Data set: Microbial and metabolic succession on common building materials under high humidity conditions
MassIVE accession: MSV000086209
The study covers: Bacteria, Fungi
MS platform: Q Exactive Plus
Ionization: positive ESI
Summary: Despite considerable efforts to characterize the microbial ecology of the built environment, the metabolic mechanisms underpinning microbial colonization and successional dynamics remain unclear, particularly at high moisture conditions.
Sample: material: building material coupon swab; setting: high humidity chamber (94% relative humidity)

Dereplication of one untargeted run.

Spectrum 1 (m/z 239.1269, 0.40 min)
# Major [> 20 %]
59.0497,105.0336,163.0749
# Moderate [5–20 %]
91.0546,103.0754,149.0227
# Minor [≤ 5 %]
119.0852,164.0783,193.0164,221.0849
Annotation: C13H19O4+; most likely C13H18O4 as [M+H]+. No structure assigned.
Peak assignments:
- 163.0749 = C10H11O2+ (C3H8O2 lost)
- 119.0852 = C9H11+
- 105.0336 = C7H5O+
- 103.0754 = C5H11O2+
- 91.0546 = C7H7+
- 59.0497 = C3H7O+
Ranked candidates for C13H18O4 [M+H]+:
- 2-[2-(2-methoxyethoxy)ethoxy]-1-phenylethanone, COCCOCCOCC(=O)c1ccccc1 0.14
- 1-(2-hydroxypropoxy)propan-2-yl benzoate, CC(O)COCC(C)OC(=O)c1ccccc1 0.09
- something else 0.77

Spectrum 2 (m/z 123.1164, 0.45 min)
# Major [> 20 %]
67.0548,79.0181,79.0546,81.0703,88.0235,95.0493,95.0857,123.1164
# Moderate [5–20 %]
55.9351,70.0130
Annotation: Composition C9H15+; not identified further. May be an in-source fragment.
Peak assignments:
- 123.1164 = C9H15+ precursor
- 95.0857 = C7H11+ (C2H4 lost)
- 81.0703 = C6H9+ (C3H6 lost)
- 79.0546 = C6H7+ (C3H8 lost)
- 67.0548 = C5H7+ (C4H8 lost)

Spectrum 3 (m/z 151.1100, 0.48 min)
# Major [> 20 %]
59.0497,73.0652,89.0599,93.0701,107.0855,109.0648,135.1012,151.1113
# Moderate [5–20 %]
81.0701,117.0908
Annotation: Composition C10H15O+; not identified further.
Peak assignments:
- 151.1113 = C10H15O+ precursor
- 109.0648 = C7H9O+ (C3H6 lost)
- 107.0855 = C8H11+ (C2H4O lost)
- 93.0701 = C7H9+ (C3H6O lost)
- 81.0701 = C6H9+ (C4H6O lost)
- 73.0652 = C4H9O+ (C6H6 lost)
- 59.0497 = C3H7O+ (C7H8 lost)

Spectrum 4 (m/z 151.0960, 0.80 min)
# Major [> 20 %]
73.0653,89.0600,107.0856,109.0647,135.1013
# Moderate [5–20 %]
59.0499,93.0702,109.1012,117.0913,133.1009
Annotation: C6H15O4+; most likely C6H14O4 as [M+H]+. No structure assigned.
Peak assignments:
- 89.0600 = C4H9O2+ (C2H6O2 lost)
- 73.0653 = C4H9O+ (C2H6O3 lost)
- 59.0499 = C3H7O+ (C3H8O3 lost)
Ranked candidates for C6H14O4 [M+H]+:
- Triethylene glycol, OCCOCCOCCO 0.21
- 1-ethoxy-2-(2-hydroperoxyethoxy)ethane, CCOCCOCCOO 0.13
- something else 0.66

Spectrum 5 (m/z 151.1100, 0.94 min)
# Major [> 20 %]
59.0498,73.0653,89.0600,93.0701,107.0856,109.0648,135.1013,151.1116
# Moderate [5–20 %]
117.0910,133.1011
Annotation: Composition C10H15O+; not identified further.
Peak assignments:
- 151.1116 = C10H15O+ precursor
- 133.1011 = C10H13+ (H2O lost)
- 109.0648 = C7H9O+ (C3H6 lost)
- 107.0856 = C8H11+ (C2H4O lost)
- 93.0701 = C7H9+ (C3H6O lost)
- 73.0653 = C4H9O+ (C6H6 lost)
- 59.0498 = C3H7O+ (C7H8 lost)

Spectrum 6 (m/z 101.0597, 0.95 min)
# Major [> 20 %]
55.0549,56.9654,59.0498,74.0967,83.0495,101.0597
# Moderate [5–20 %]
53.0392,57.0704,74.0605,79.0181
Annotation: Composition C5H9O2+; not identified further. May be an in-source fragment.
Peak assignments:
- 101.0597 = C5H9O2+ precursor
- 83.0495 = C5H7O+ (H2O lost)
- 59.0498 = C3H7O+ (C2H2O lost)
- 57.0704 = C4H9+ (CO2 lost)
- 55.0549 = C4H7+ (CH2O2 lost)
- 53.0392 = C4H5+ (CH4O2 lost)

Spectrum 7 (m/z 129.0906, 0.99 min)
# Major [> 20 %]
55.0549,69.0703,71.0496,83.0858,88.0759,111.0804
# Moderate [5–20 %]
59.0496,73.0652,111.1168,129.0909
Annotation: C7H13O2+; most likely C7H12O2 as [M+H]+. No structure assigned.
Peak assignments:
- 129.0909 = C7H13O2+ precursor
- 111.0804 = C7H11O+ (H2O lost)
- 83.0858 = C6H11+ (CH2O2 lost)
- 73.0652 = C4H9O+ (C3H4O lost)
- 71.0496 = C4H7O+ (C3H6O lost)
- 69.0703 = C5H9+ (C2H4O2 lost)
- 59.0496 = C3H7O+ (C4H6O lost)
- 55.0549 = C4H7+ (C3H6O2 lost)

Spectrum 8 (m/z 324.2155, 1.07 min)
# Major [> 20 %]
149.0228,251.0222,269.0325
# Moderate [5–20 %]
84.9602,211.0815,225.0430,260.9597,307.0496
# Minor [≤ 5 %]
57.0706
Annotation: Composition C18H30NO4+; not identified further.
Peak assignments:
- 149.0228 = C8H5O3+
- 57.0706 = C4H9+
